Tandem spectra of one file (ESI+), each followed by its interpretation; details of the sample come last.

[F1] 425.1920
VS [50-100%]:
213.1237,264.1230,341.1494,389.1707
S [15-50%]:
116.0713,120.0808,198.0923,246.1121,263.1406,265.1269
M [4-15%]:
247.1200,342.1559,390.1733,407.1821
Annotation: Likely formula C20H28N2O8 ([M+H]+, ion C20H29N2O8+). Likely class: Carboxylic acids and derivatives. It comes off at 2.9 min.
Chance of each structure for C20H28N2O8 [M+H]+: O=C(CNC(Cc1ccccc1)C(=O)N1CCCC1C(=O)O)C(O)C(O)C(O)CO (in silico): 0.19; O=C(O)C1CCCN1C(=O)C(Cc1ccccc1)NCC1(O)OC(CO)C(O)C1O (in silico): 0.04; none of these: 0.77
Peaks: 116.0713 = C5H10NO2+; 120.0808 = C8H10N+; 198.0923 = C13H12NO+; 213.1237 = C10H17N2O3+; 246.1121 = C14H16NO3+ loss of C6H13NO5; 264.1230 = C14H18NO4+ loss of C6H11NO4; 341.1494 = C19H21N2O4+ loss of CH8O4; 342.1559 = C16H24NO7+ loss of C4H5NO; 389.1707 = C20H25N2O6+ loss of 2 H2O; 407.1821 = C20H27N2O7+ loss of H2O

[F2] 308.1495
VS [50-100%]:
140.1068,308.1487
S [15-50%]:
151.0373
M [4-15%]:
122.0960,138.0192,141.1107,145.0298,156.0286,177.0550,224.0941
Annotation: Likely formula C16H21NO5 ([M+H]+, ion C16H22NO5+). Likely class: Benzene and substituted derivatives. It comes off at 2.1 min.
Peaks: 122.0960 = C8H12N+ loss of C8H10O5; 138.0192 = C6H4NO3+ loss of C10H18O2; 140.1068 = C8H14NO+ loss of C8H8O4; 156.0286 = C6H6NO4+ loss of C10H16O; 177.0550 = C10H9O3+ loss of C6H13NO2; 308.1487 = precursor

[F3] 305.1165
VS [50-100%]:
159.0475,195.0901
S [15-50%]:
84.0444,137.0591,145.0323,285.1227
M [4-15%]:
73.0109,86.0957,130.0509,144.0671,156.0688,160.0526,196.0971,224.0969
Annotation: Likely formula C12H20N2O5S ([M+H]+, ion C12H21N2O5S+). Likely class: Carboxylic acids and derivatives. It comes off at 2.6 min.
Chance of each structure for C12H20N2O5S [M+H]+: C=CCSCC(NC(=O)CCC(N)C(=O)O)C(=O)OC (in silico): 0.19; none of these: 0.81
Peaks: 73.0109 = C3H5S+; 84.0444 = C4H6NO+; 86.0957 = C5H12N+; 137.0591 = C8H9O2+ loss of C4H12N2O3S; 145.0323 = C6H9O2S+ loss of C6H12N2O3; 159.0475 = C7H11O2S+ loss of C5H10N2O3; 196.0971 = C10H14NO3+ loss of C2H7NO2S

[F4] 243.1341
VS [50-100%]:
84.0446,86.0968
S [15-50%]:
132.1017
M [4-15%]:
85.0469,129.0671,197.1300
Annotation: Ion formula C11H19N2O4+; adduct and structure open. Likely class: Carboxylic acids and derivatives. It comes off at 2.6 min.
Peaks: 84.0446 = C4H6NO+ loss of C7H13NO3; 86.0968 = C5H12N+ loss of C6H7NO4; 132.1017 = C6H14NO2+ loss of C5H5NO2

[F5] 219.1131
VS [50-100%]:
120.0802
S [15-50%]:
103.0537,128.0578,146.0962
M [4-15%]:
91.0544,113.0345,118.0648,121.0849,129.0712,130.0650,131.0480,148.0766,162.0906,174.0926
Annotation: Likely formula C12H14N2O2 ([M+H]+, ion C12H15N2O2+). Likely class: Carboxylic acids and derivatives. It comes off at 2.9 min.
Chance of each structure for C12H14N2O2 [M+H]+: Cyclo(L-Phe-Ala), CC1NC(=O)C(Cc2ccccc2)NC1=O: 0.45; none of these: 0.55
Peaks: 91.0544 = C7H7+ loss of C5H8N2O2; 103.0537 = C8H7+ loss of C4H8N2O2; 113.0345 = C4H5N2O2+ loss of C8H10; 118.0648 = C8H8N+ loss of C4H7NO2; 120.0802 = C8H10N+ loss of C4H5NO2; 130.0650 = C9H8N+ loss of C3H7NO2; 146.0962 = C10H12N+ loss of C2H3NO2; 148.0766 = C9H10NO+ loss of C3H5NO; 162.0906 = C10H12NO+ loss of C2H3NO

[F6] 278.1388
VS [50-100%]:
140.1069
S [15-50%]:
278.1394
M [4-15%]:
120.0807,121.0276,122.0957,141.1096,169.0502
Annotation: Likely formula C15H19NO4 ([M+H]+, ion C15H20NO4+). Likely class: Benzene and substituted derivatives. It comes off at 1.3 min.
Peaks: 120.0807 = C8H10N+ loss of C7H10O4; 121.0276 = C7H5O2+ loss of C8H15NO2; 122.0957 = C8H12N+ loss of C7H8O4; 140.1069 = C8H14NO+ loss of C7H6O3; 169.0502 = C8H9O4+ loss of C7H11N; 278.1394 = precursor

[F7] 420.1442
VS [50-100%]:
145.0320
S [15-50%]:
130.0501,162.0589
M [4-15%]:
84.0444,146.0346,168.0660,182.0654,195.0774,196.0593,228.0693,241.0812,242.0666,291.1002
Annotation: Likely formula C16H25N3O8S ([M+H]+, ion C16H26N3O8S+). Likely class: Carboxylic acids and derivatives. It comes off at 1.8 min.
Chance of each structure for C16H25N3O8S [M+H]+: C=CCSCC(NC(=O)CCC(NC(=O)CCC(N)C(=O)O)C(=O)O)C(=O)O (in silico): 0.22; none of these: 0.78
Peaks: 84.0444 = C4H6NO+; 130.0501 = C5H8NO3+; 145.0320 = C6H9O2S+; 162.0589 = C6H12NO2S+; 168.0660 = C8H10NO3+; 182.0654 = C5H12NO6+; 195.0774 = C9H11N2O3+; 228.0693 = C10H14NO3S+ loss of C6H12N2O5; 241.0812 = C10H13N2O5+ loss of C6H13NO3S; 242.0666 = C10H12NO6+ loss of C6H14N2O2S; 291.1002 = C11H19N2O5S+ loss of C5H7NO3

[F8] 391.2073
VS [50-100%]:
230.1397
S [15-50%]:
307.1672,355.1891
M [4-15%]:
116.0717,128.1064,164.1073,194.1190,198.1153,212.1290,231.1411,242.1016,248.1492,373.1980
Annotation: Likely formula C17H30N2O8 ([M+H]+, ion C17H31N2O8+). Likely class: Carboxylic acids and derivatives. It comes off at 1.7 min.
Chance of each structure for C17H30N2O8 [M+H]+: CC(C)CC(NCC(=O)C(O)C(O)C(O)CO)C(=O)N1CCCC1C(=O)O (in silico): 0.17; CCC(C)C(NCC(=O)C(O)C(O)C(O)CO)C(=O)N1CCCC1C(=O)O (in silico): 0.03; none of these: 0.80
Peaks: 128.1064 = C7H14NO+; 164.1073 = C10H14NO+; 212.1290 = C11H18NO3+ loss of C6H13NO5; 230.1397 = C11H20NO4+ loss of C6H11NO4; 242.1016 = C11H16NO5+ loss of C6H15NO3; 248.1492 = C11H22NO5+ loss of C6H9NO3; 373.1980 = C17H29N2O7+ loss of H2O

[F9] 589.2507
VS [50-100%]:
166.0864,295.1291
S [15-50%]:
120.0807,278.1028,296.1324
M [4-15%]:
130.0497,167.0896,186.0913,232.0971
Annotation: Ion formula C28H37N4O10+; adduct and structure open. Likely class: Carboxylic acids and derivatives. It comes off at 1.5 min.
Peaks: 120.0807 = C8H10N+; 130.0497 = C5H8NO3+; 166.0864 = C9H12NO2+; 186.0913 = C12H12NO+; 232.0971 = C13H14NO3+; 278.1028 = C14H16NO5+; 295.1291 = C14H19N2O5+

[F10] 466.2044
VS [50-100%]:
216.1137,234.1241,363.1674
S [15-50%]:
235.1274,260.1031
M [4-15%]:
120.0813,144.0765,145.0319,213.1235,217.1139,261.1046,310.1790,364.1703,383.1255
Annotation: Unknown. It comes off at 1.7 min.

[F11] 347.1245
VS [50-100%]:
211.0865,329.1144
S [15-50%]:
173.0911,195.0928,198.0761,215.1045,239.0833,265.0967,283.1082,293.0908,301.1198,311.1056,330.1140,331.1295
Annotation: Likely formula C17H18N2O6 ([M+H]+, ion C17H19N2O6+). It comes off at 2.8 min.
Peaks: 198.0761 = C9H12NO4+ loss of C8H7NO2; 211.0865 = C13H11N2O+ loss of C4H8O5; 265.0967 = C16H13N2O2+ loss of CH6O4; 283.1082 = C16H15N2O3+ loss of CH2O2 + H2O; 329.1144 = C17H17N2O5+ loss of H2O

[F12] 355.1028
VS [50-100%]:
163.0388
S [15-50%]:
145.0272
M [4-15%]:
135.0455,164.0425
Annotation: Tentative composition C16H19O9+. This ion alone may not settle the call. It comes off at 2.1 min.
Peaks: 163.0388 = C9H7O3+ loss of C7H12O6

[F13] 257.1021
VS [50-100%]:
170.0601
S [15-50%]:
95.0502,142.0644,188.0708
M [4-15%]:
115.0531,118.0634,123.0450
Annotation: Not annotated. It comes off at 1.9 min.

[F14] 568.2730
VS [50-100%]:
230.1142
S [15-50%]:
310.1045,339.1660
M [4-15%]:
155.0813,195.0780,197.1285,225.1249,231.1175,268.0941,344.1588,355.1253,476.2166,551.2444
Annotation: Ion formula C24H38N7O9+; adduct and structure open. Likely class: Polypeptides. It comes off at 3.0 min.
Peaks: 155.0813 = C7H11N2O2+; 197.1285 = C10H17N2O2+; 268.0941 = C12H10N7O+; 355.1253 = C14H19N4O7+; 551.2444 = C24H35N6O9+ loss of NH3

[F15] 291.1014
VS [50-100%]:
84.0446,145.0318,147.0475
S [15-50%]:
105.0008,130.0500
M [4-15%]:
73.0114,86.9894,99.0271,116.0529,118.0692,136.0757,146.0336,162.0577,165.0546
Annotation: Likely formula C11H18N2O5S ([M+H]+, ion C11H19N2O5S+). Likely class: Carboxylic acids and derivatives. It comes off at 1.2 min.
Chance of each structure for C11H18N2O5S [M+H]+: CC=CSCC(NC(=O)CCC(N)C(=O)O)C(=O)O: 0.50; none of these: 0.50
Peaks: 73.0114 = C3H5S+; 84.0446 = C4H6NO+; 86.9894 = C3H3OS+; 99.0271 = C5H7S+ loss of C6H12N2O5; 105.0008 = C3H5O2S+ loss of C8H14N2O3; 116.0529 = C5H10NS+ loss of C6H9NO5; 118.0692 = C5H12NS+ loss of C6H7NO5; 130.0500 = C5H8NO3+ loss of C6H11NO2S; 136.0757 = C8H10NO+ loss of C3H9NO4S; 145.0318 = C6H9O2S+ loss of C5H10N2O3; 147.0475 = C6H11O2S+ loss of C5H8N2O3; 162.0577 = C6H12NO2S+ loss of C5H7NO3; 165.0546 = C9H9O3+ loss of C2H10N2O2S

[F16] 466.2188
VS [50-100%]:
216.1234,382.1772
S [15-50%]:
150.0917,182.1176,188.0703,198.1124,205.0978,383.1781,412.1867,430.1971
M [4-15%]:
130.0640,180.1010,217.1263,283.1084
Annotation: Likely formula C22H31N3O8 ([M+H]+, ion C22H32N3O8+). Likely class: Carboxylic acids and derivatives. It comes off at 2.9 min.
Chance of each structure for C22H31N3O8 [M+H]+: CC(C)C(NCC(=O)C(O)C(O)C(O)CO)C(=O)NC(Cc1c[nH]c2ccccc12)C(=O)O (in silico): 0.12; CC(C)C(NCC1(O)OC(CO)C(O)C1O)C(=O)NC(Cc1c[nH]c2ccccc12)C(=O)O (in silico): 0.07; none of these: 0.81
Peaks: 150.0917 = C9H12NO+; 180.1010 = C10H14NO2+; 182.1176 = C10H16NO2+; 188.0703 = C11H10NO2+; 198.1124 = C10H16NO3+; 205.0978 = C11H13N2O2+; 216.1234 = C10H18NO4+; 382.1772 = C21H24N3O4+ loss of CH8O4; 412.1867 = C22H26N3O5+ loss of 3 H2O; 430.1971 = C22H28N3O6+ loss of 2 H2O

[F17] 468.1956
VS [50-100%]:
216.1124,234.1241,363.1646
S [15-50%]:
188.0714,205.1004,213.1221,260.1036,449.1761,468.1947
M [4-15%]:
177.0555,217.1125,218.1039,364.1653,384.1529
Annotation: Unknown. It comes off at 2.0 min.

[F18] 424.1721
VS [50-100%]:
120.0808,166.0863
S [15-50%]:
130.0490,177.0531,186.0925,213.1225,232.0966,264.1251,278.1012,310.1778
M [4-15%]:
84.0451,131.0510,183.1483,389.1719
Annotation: Likely formula C19H25N3O8 ([M+H]+, ion C19H26N3O8+). Likely class: Carboxylic acids and derivatives. It comes off at 2.4 min.
Chance of each structure for C19H25N3O8 [M+H]+: NC(CCC(=O)NC(CCC(=O)NC(Cc1ccccc1)C(=O)O)C(=O)O)C(=O)O (in silico): 0.17; NC(CCC(=O)NC(CCC(=O)O)C(=O)NC(Cc1ccccc1)C(=O)O)C(=O)O (in silico): 0.03; none of these: 0.80
Peaks: 84.0451 = C4H6NO+; 120.0808 = C8H10N+; 130.0490 = C5H8NO3+; 166.0863 = C9H12NO2+; 177.0531 = C8H7N3O2+•; 183.1483 = C10H19N2O+; 213.1225 = C10H17N2O3+; 232.0966 = C13H14NO3+ loss of C6H12N2O5; 264.1251 = C17H16N2O+•; 310.1778 = C17H26O5+•

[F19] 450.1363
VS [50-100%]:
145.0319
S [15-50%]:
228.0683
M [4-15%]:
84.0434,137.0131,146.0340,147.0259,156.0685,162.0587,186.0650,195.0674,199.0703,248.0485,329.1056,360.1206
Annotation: Likely formula C17H27N3O7S2 ([M+H]+, ion C17H28N3O7S2+). Likely class: Carboxylic acids and derivatives. It comes off at 2.5 min.
Chance of each structure for C17H27N3O7S2 [M+H]+: C=CCSCC(NC(=O)CCC(N)C(=O)NC(C[S+]([O-])CC=C)C(=O)O)C(=O)O (in silico): 0.17; CC=CSCC(NC(=O)C(CS(=O)C=CC)NC(=O)CCC(N)C(=O)O)C(=O)O: 0.07; none of these: 0.76
Peaks: 145.0319 = C6H9O2S+; 147.0259 = C9H7S+; 162.0587 = C6H12NO2S+; 329.1056 = C15H21O6S+ loss of C2H7N3OS

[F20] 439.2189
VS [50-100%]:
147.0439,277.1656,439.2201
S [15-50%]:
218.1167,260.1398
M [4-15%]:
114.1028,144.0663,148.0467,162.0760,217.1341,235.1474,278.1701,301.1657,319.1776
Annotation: Likely formula C20H30N4O7 ([M+H]+, ion C20H31N4O7+). Likely class: Cinnamic acids and derivatives. It comes off at 1.8 min.
Chance of each structure for C20H30N4O7 [M+H]+: N=C(NCCCCNC(=O)C=Cc1ccc(O)cc1)NC1OC(CO)C(O)C(O)C1O (in silico): 0.15; none of these: 0.85
Peaks: 114.1028 = C5H12N3+; 144.0663 = C6H10NO3+; 147.0439 = C9H7O2+; 162.0760 = C6H12NO4+; 217.1341 = C13H17N2O+; 218.1167 = C13H16NO2+; 235.1474 = C18H19+; 260.1398 = C14H18N3O2+ loss of C6H13NO5; 277.1656 = C14H21N4O2+ loss of C6H10O5; 301.1657 = C16H21N4O2+ loss of C4H10O5; 439.2201 = precursor

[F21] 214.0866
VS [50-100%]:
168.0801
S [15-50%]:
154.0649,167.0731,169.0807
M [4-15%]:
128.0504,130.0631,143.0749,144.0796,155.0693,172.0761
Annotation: Likely formula C13H11NO2 ([M+H]+, ion C13H12NO2+). It comes off at 1.9 min.
Chance of each structure for C13H11NO2 [M+H]+: 5-(1H-indol-3-yl)penta-2,4-dienoic acid, O=C(O)C=CC=Cc1c[nH]c2ccccc12: 0.05; 2-(3H-pyrrolo[1,2-a]indol-3-yl)acetic acid, O=C(O)CC1C=Cn2c1cc1ccccc12: 0.05; none of these: 0.90
Peaks: 128.0504 = C9H6N+ loss of C4H6O2; 154.0649 = C11H8N+ loss of C2H4O2; 167.0731 = C12H9N+•; 168.0801 = C12H10N+ loss of CH2O2; 172.0761 = C11H10NO+ loss of C2H2O

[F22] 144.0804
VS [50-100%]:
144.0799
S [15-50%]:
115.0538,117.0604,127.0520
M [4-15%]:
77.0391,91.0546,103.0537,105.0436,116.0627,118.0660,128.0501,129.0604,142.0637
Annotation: Ion formula C10H10N+; adduct and structure open. Likely class: Indoles and derivatives. It comes off at 1.6 min.
Peaks: 77.0391 = C6H5+ loss of C4H5N; 91.0546 = C7H7+ loss of C3H3N; 103.0537 = C8H7+ loss of C2H3N; 115.0538 = C9H7+ loss of CH3N; 116.0627 = C9H8+•; 118.0660 = C8H8N+ loss of C2H2; 128.0501 = C9H6N+ loss of CH4; 144.0799 = precursor

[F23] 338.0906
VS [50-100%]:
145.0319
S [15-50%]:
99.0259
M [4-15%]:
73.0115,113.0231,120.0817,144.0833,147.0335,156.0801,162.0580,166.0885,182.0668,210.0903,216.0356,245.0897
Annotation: Ion formula C12H20NO8S+; adduct and structure open. It comes off at 1.3 min.
Peaks: 73.0115 = C3H5S+; 99.0259 = C5H7S+; 113.0231 = C5H5O3+; 120.0817 = C8H10N+; 144.0833 = C7H14NS+ loss of C5H6O8; 145.0319 = C6H9O2S+ loss of C6H11NO6; 156.0801 = C11H10N+ loss of CH10O8S; 162.0580 = C6H12NO2S+ loss of C6H8O6; 182.0668 = C5H12NO6+ loss of C7H8O2S

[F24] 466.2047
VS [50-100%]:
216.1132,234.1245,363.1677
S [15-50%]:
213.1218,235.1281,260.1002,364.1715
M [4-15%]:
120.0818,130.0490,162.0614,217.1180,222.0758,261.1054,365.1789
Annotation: No annotation. It comes off at 1.7 min.

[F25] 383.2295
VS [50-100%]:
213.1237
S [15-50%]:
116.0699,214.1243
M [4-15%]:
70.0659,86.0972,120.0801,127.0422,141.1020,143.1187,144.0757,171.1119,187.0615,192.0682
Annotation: Likely formula C18H30N4O5 ([M+H]+, ion C18H31N4O5+). Likely class: Polypeptides. It comes off at 1.4 min.
Chance of each structure for C18H30N4O5 [M+H]+: CCC(C)C(NC(=O)CN)C(=O)N1CCCC1C(=O)N1CCCC1C(=O)O (in silico): 0.09; CC(C)CC(NC(=O)CN)C(=O)N1CCCC1C(=O)N1CCCC1C(=O)O (in silico): 0.08; Ala-Val-Pro-Pro, CC(N)C(=O)NC(C(=O)N1CCCC1C(=O)N1CCCC1C(=O)O)C(C)C: 0.03; none of these: 0.80
Peaks: 70.0659 = C4H8N+; 86.0972 = C5H12N+; 116.0699 = C5H10NO2+; 120.0801 = C8H10N+; 141.1020 = C7H13N2O+; 143.1187 = C7H15N2O+; 171.1119 = C8H15N2O2+; 187.0615 = C9H7N4O+ loss of C9H24O4; 213.1237 = C10H17N2O3+ loss of C8H14N2O2

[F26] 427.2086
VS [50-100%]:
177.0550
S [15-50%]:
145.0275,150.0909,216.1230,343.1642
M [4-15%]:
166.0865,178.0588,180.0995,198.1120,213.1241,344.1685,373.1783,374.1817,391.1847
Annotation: Likely formula C20H30N2O8 ([M+H]+, ion C20H31N2O8+). It comes off at 2.1 min.
Chance of each structure for C20H30N2O8 [M+H]+: COc1cc(C=CC(=O)NCCCCNCC(=O)C(O)C(O)C(O)CO)ccc1O (in silico): 0.22; none of these: 0.78
Peaks: 145.0275 = C9H5O2+; 150.0909 = C9H12NO+; 166.0865 = C9H12NO2+; 177.0550 = C10H9O3+; 198.1120 = C10H16NO3+; 213.1241 = C10H17N2O3+; 216.1230 = C10H18NO4+; 343.1642 = C19H23N2O4+ loss of CH8O4; 374.1817 = C17H28NO8+ loss of C3H3N

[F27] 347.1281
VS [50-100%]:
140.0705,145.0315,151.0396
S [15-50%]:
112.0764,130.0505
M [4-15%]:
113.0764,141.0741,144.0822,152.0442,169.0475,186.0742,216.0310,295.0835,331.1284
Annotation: Likely formula C14H22N2O6S ([M+H]+, ion C14H23N2O6S+). Likely class: Carboxylic acids and derivatives. It comes off at 1.3 min.
Chance of each structure for C14H22N2O6S [M+H]+: C=CCSCC(NC(=O)CCC(NC(=O)CC)C(=O)O)C(=O)O (in silico): 0.23; none of these: 0.77
Peaks: 112.0764 = C6H10NO+; 130.0505 = C5H8NO3+; 140.0705 = C7H10NO2+; 145.0315 = C6H9O2S+; 151.0396 = C8H7O3+ loss of C6H16N2O3S

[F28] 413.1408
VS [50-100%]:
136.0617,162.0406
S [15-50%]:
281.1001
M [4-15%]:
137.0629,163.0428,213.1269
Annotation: Putatively N6-Threonylcarbamoyladenosine (C15H20N6O8, [M+H]+): CC(O)C(NC(=O)Nc1ncnc2c1ncn2C1OC(CO)C(O)C1O)C(=O)O. Belongs to Nucleosides, nucleotides, and analogues > Purine nucleosides. It comes off at 2.4 min.
Peaks: 136.0617 = C5H6N5+ protonated adenine; 281.1001 = C10H13N6O4+ loss of C5H8O4

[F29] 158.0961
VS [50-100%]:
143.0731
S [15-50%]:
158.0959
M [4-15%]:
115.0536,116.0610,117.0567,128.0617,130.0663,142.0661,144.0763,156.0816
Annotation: Ion formula C11H12N+; adduct and structure open. Possibly formed in the source. It comes off at 1.9 min.
Peaks: 115.0536 = C9H7+ loss of C2H5N; 142.0661 = C10H8N+ loss of CH4; 143.0731 = C10H9N+•; 158.0959 = precursor

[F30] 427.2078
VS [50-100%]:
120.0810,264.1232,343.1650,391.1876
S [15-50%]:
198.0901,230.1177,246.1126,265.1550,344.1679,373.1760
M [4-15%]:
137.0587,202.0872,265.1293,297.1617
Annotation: Likely formula C20H30N2O8 ([M+H]+, ion C20H31N2O8+). Likely class: Carboxylic acids and derivatives. It comes off at 1.6 min.
Chance of each structure for C20H30N2O8 [M+H]+: CC(C)C(NC(=O)C(Cc1ccccc1)NCC(=O)C(O)C(O)C(O)CO)C(=O)O (in silico): 0.13; none of these: 0.87
Peaks: 120.0810 = C8H10N+; 137.0587 = C8H9O2+; 202.0872 = C12H12NO2+; 230.1177 = C14H16NO2+ loss of C6H15NO6; 246.1126 = C14H16NO3+ loss of C6H15NO5; 264.1232 = C14H18NO4+ loss of C6H13NO4; 265.1550 = C14H21N2O3+ loss of C6H10O5; 343.1650 = C19H23N2O4+ loss of CH8O4; 373.1760 = C20H25N2O5+ loss of 3 H2O; 391.1876 = C20H27N2O6+ loss of 2 H2O

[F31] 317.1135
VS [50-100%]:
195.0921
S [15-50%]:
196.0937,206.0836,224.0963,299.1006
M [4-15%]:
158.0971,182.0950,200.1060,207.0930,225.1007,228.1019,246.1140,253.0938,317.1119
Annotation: Not annotated. It comes off at 3.0 min.

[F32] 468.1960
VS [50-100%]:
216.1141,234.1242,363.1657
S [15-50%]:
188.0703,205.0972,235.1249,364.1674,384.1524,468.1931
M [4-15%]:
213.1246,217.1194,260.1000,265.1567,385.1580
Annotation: Unknown. It comes off at 2.0 min.

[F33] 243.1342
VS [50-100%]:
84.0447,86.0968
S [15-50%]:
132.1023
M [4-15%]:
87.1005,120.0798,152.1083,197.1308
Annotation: Ion formula C11H19N2O4+; adduct and structure open. Likely class: Carboxylic acids and derivatives. It comes off at 2.9 min.
Peaks: 84.0447 = C4H6NO+ loss of C7H13NO3; 86.0968 = C5H12N+ loss of C6H7NO4; 120.0798 = C8H10N+ loss of C3H9NO4; 132.1023 = C6H14NO2+ loss of C5H5NO2

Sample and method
Source given for the study: food metagenome
Instrument: maXis
Method: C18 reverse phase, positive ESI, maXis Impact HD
Extract: ethanol-water
Material: food
Project: GFOP - Food - Plate1-26;28
Repository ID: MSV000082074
